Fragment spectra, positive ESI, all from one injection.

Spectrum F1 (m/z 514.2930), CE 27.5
mz:184.0735 int:100 C5H15NO4P+
mz:86.0971 int:34 C5H12N+
mz:125.0001 int:25 C2H6O4P+
mz:60.0817 int:7 C3H10N+
mz:104.1074 int:4
mz:71.0738 int:4
mz:98.9847 int:4
What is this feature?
Lipid: LPC 18:5 (C26H44NO7P, [M+H]+). Double-bond position and branching are not determined.

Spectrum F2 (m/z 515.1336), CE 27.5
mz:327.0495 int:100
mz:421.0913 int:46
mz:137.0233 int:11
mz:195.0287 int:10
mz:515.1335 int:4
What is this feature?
Not annotated.

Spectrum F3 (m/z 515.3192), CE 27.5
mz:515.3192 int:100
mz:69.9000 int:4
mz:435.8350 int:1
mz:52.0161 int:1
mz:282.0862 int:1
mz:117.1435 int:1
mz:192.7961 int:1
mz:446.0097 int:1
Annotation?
No annotation.

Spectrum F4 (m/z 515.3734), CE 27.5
mz:515.3732 int:100 C32H51O5+ precursor
mz:93.0704 int:65 C7H9+
mz:67.0549 int:55 C5H7+
mz:79.0549 int:43 C6H7+
mz:81.0705 int:37 C6H9+
mz:135.1167 int:34 C10H15+
mz:91.0547 int:34 C7H7+
mz:105.0702 int:26 C8H9+
mz:95.0861 int:24 C7H11+
mz:107.0857 int:23 C8H11+
Which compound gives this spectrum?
The ion is C32H51O5+. (p = 0.99).

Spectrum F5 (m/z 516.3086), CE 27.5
mz:184.0734 int:100 C5H15NO4P+
mz:86.0970 int:33 C5H12N+
mz:125.0000 int:22 C2H6O4P+
mz:60.0816 int:7 C3H10N+
mz:104.1075 int:4
mz:98.9847 int:4
mz:71.0738 int:3
Which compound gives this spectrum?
[M+H]+ of LPC 18:4, C26H46NO7P (rule-based lipid annotation).

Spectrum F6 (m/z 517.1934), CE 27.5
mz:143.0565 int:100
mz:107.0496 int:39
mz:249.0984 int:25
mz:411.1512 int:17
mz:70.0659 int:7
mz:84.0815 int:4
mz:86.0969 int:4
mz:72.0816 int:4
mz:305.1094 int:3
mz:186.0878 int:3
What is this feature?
Unknown.

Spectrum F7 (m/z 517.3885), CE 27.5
mz:517.3886 int:100 C32H53O5+ precursor
mz:81.0705 int:38 C6H9+
mz:67.0550 int:36 C5H7+
mz:93.0704 int:32 C7H9+
mz:95.0860 int:28 C7H11+
mz:105.0702 int:27 C8H9+
mz:79.0549 int:24 C6H7+
mz:119.0857 int:23 C9H11+
mz:91.0547 int:23 C7H7+
mz:107.0858 int:23 C8H11+
What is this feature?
The ion is C32H53O5+. (p = 0.98).

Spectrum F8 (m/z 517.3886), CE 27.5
mz:517.3885 int:100 C32H53O5+ precursor
mz:81.0705 int:35 C6H9+
mz:220.1443 int:33
mz:67.0550 int:31 C5H7+
mz:95.0860 int:30 C7H11+
mz:69.0706 int:30 C5H9+
mz:93.0704 int:29 C7H9+
mz:105.0702 int:27 C8H9+
mz:119.0857 int:24 C9H11+
mz:235.1678 int:24
Annotation?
The ion is C32H53O5+. (p = 0.98).

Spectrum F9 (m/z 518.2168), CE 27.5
mz:162.0220 int:100 C5H8NO3S+
mz:133.1013 int:88 C10H13+
mz:70.0659 int:82 C4H8N+
mz:76.0223 int:59 C2H6NS+
mz:86.0970 int:58 C5H12N+
mz:193.1225 int:58 C12H17O2+
mz:116.0168 int:51 C4H6NOS+
mz:105.0703 int:40 C8H9+
mz:179.0487 int:39
mz:84.0450 int:37 C4H6NO+
Annotation?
The ion is C22H36N3O9S+. Likely class: Carboxylic acids and derivatives. (p = 0.95).

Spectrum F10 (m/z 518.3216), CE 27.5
mz:104.1074 int:100 C5H14NO+
mz:459.2484 int:50 C21H41NaO7P+ (C3H9N lost)
mz:86.0971 int:20 C5H12N+
mz:518.3221 int:16 C24H50NNaO7P+ precursor
mz:146.9817 int:10 C2H5NaO4P+
mz:184.0736 int:6
mz:60.0817 int:5 C3H10N+
mz:57.0708 int:5 C4H9+
mz:313.2733 int:5
mz:71.0739 int:4
Which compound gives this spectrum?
C24H50NO7P, seen as [M+Na]+: LPC 16:0. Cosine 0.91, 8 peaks.

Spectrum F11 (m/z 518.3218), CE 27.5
mz:459.2484 int:100 C21H41NaO7P+ (C3H9N lost)
mz:146.9818 int:88 C2H5NaO4P+
mz:184.0735 int:87
mz:86.0971 int:82 C5H12N+
mz:518.3218 int:47 C24H50NNaO7P+ precursor
mz:57.0708 int:31 C4H9+
mz:313.2736 int:30 C19H37O3+
mz:104.1075 int:25 C5H14NO+
mz:125.0001 int:21
mz:71.0863 int:20 C5H11+
Annotation?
C24H50NO7P, [M+Na]+: LPC 16:0 or an isomer (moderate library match). Branching and the place of the chain on the backbone are not determined.

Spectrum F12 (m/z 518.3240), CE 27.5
mz:184.0735 int:100 C5H15NO4P+
mz:86.0971 int:31 C5H12N+
mz:125.0001 int:23 C2H6O4P+
mz:60.0817 int:6 C3H10N+
mz:98.9847 int:3
mz:104.1073 int:3
mz:71.0738 int:3
Annotation?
LPC 18:3, C26H48NO7P, [M+H]+; lysophosphatidylcholine by its class-specific fragments. Double-bond position and branching are not determined.

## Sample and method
Source given for the study: Cucurbita moschata
Instrument: Q Exactive
Title: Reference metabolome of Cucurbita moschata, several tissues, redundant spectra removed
